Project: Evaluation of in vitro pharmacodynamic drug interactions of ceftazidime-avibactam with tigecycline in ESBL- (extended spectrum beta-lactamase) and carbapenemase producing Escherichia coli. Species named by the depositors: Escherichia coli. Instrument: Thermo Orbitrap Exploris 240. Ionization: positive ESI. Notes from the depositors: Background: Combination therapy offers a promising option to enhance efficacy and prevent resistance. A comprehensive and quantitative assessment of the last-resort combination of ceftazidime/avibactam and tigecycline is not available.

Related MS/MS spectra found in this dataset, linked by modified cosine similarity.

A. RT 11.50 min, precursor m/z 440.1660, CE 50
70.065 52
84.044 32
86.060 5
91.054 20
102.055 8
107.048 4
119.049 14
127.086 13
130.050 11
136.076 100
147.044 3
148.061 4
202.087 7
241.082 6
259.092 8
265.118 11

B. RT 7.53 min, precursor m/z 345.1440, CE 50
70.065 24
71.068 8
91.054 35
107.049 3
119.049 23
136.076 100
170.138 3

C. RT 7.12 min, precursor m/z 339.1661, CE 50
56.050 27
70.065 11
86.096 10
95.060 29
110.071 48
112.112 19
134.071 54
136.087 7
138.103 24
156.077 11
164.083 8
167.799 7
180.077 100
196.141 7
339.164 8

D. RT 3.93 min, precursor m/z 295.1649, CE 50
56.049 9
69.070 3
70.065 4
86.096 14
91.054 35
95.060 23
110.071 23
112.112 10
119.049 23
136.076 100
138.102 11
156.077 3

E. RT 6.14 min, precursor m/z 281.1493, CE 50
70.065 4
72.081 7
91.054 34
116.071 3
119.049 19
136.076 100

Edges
B vs E: delta m/z 63.995, +C4O
A vs B: delta m/z 95.022, +CH5NO4
D vs E: delta m/z 14.016, +CH2
C vs D: delta m/z 44.001, +N2O

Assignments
B: Level 3: C18H20N2O5 | [M+H]+ | Tyr-Tyr or isomer | NC(Cc1ccc(O)cc1)C(=O)NC(Cc1ccc(O)cc1)C(=O)O. Belongs to Carboxylic acids and derivatives.
E: [M+H]+, C14H20N2O4, CC(C)C(NC(=O)C(N)Cc1ccc(O)cc1)C(=O)O, Tyrosyl-Valine [level 2]. (Organic acids and derivatives / Carboxylic acids and derivatives)
A: Ion C19H26N3O9+, likely [M+H]+ of C19H25N3O9; structure open. Class: Polypeptides. Confidence 1.00.
D: C15H22N2O4, [M+H]+: H-Tyr-Ile-OH or an isomer (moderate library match). CCC(C)C(NC(=O)C(N)Cc1ccc(O)cc1)C(=O)O The isomer H-Tyr-Leu-OH (CC(C)CC(NC(=O)C(N)Cc1ccc(O)cc1)C(=O)O) fits about as well. Class: Organic acids and derivatives / Carboxylic acids and derivatives.
C: Tentative composition C15H23N4O5+.
